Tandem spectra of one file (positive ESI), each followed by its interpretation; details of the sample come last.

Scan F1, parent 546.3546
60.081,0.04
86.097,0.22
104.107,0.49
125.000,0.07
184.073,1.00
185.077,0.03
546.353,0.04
Lipid: LPC 20:3 (C28H52NO7P, [M+H]+). Double-bond position and branching are not determined. tR 373 s.
Peak assignments: 546.353 C28H53NO7P+ precursor; 184.073 C5H15NO4P+; 125.000 C2H6O4P+; 104.107 C5H14NO+; 86.097 C5H12N+; 60.081 C3H10N+

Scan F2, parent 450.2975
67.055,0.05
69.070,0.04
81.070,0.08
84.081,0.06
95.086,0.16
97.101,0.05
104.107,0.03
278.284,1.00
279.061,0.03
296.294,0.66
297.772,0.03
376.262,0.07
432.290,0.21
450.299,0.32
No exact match. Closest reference: LPE O-16:1 ([M+H]+ 438.2979), shifted by +12.0000 (+C). Formula C22H44NO6P, [M+H]+. The formula is firmer than the structure. tR 373 s.
Peak assignments: 450.299 C22H45NO6P+ precursor; 376.262 C19H39NO4P+ loss of C3H6O2; 296.294 C19H38NO+; 278.284 C19H36N+; 97.101 C7H13+; 95.086 C7H11+; 84.081 C5H10N+; 81.070 C6H9+

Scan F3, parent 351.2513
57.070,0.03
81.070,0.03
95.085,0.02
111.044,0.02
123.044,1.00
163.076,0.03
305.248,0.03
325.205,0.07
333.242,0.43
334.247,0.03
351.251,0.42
Precursor ion composition C21H35O4+; no structure assigned. tR 374 s.
Peak assignments: 351.251 C21H35O4+ precursor; 333.242 C21H33O3+ loss of H2O; 123.044 C7H7O2+

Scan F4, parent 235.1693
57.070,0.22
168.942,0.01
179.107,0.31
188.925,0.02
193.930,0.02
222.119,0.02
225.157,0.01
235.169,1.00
C15H23O2+; most likely C15H22O2 as [M+H]+. No structure assigned. tR 376 s.
Peak assignments: 235.169 C15H23O2+ precursor; 179.107 C11H15O2+ loss of C4H8; 57.070 C4H9+
Ranked candidates for C15H22O2 [M+H]+: 46% 3,5-Ditert-butyl-4-hydroxybenzaldehyde, CC(C)(C)c1cc(C=O)cc(C(C)(C)C)c1O; 7% 3,5-Di-tert-butylsalicylaldehyde, CC(C)(C)c1cc(C=O)c(O)c(C(C)(C)C)c1; 47% something else

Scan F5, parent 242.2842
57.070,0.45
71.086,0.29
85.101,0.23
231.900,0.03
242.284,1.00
The ion is C16H36N+. tR 377 s.
Peak assignments: 242.284 C16H36N+ precursor; 85.101 C6H13+; 71.086 C5H11+; 57.070 C4H9+

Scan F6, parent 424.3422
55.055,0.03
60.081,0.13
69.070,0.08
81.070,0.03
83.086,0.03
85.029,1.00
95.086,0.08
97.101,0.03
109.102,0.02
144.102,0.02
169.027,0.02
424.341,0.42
The ion is C25H46NO4+. Class: Fatty Acyls. tR 378 s.
Peak assignments: 424.341 C25H46NO4+ precursor; 95.086 C7H11+; 85.029 C4H5O2+; 69.070 C5H9+; 60.081 C3H10N+

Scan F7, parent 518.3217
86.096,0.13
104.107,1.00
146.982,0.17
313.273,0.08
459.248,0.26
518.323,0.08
LPC 16:0, C24H50NO7P, [M+Na]+ (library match). tR 378 s.
Peak assignments: 518.323 C24H50NNaO7P+ precursor; 459.248 C21H41NaO7P+ loss of C3H9N; 313.273 C19H37O3+; 146.982 C2H5NaO4P+; 104.107 C5H14NO+; 86.096 C5H12N+

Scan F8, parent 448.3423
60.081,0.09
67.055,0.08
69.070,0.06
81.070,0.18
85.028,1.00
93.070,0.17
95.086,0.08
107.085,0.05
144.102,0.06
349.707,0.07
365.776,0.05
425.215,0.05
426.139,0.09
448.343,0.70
[M+H]+ of C27H45NO4. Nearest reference: CAR 20:4; the fit is partial. tR 378 s.
Peak assignments: 448.343 C27H46NO4+ precursor; 107.085 C8H11+; 95.086 C7H11+; 93.070 C7H9+; 85.028 C4H5O2+; 81.070 C6H9+; 69.070 C5H9+; 67.055 C5H7+; 60.081 C3H10N+

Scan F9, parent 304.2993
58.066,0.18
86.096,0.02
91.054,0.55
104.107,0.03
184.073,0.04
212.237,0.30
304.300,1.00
Benzododecinium, CCCCCCCCCCCC[N+](C)(C)Cc1ccccc1 or a close isomer (C21H38N, [M]+). tR 379 s.
Peak assignments: 304.300 C21H38N+ precursor; 212.237 C14H30N+ loss of C7H8; 91.054 C7H7+; 58.066 C3H8N+
Ranked candidates for C21H38N [M]+: 96% Benzododecinium, CCCCCCCCCCCC[N+](C)(C)Cc1ccccc1; 4% something else

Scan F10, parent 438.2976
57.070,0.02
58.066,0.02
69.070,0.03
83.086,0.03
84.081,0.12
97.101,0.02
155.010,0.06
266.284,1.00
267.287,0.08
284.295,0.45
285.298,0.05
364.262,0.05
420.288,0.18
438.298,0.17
[M+H]+ of LPE O-16:1, C21H44NO6P; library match, given at the level the spectrum supports. tR 381 s.
Peak assignments: 438.298 C21H45NO6P+ precursor; 420.288 C21H43NO5P+ loss of H2O; 364.262 C18H39NO4P+ loss of C3H6O2; 284.295 C18H38NO+; 266.284 C18H36N+; 155.010 C3H8O5P+; 97.101 C7H13+; 84.081 C5H10N+; 83.086 C6H11+

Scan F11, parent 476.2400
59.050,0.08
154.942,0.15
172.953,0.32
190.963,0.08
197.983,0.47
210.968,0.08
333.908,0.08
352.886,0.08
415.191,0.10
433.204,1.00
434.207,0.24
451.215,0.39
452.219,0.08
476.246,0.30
No confident match or formula. tR 381 s.

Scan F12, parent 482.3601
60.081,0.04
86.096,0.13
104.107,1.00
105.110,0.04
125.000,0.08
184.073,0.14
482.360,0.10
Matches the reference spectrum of LPC O-16:0: C24H52NO6P, ion [M+H]+. tR 383 s.
Peak assignments: 482.360 C24H53NO6P+ precursor; 184.073 C5H15NO4P+; 125.000 C2H6O4P+; 104.107 C5H14NO+; 86.096 C5H12N+; 60.081 C3H10N+

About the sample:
Organism or sample type: Mus musculus
Instrument: Q Exactive
Extract: methanol-water (1:1)
Method: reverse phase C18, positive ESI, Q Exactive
Material: caecum
Dataset: ABX 3D Mouse Plates 1-16
Keywords: 3DMouse
Repository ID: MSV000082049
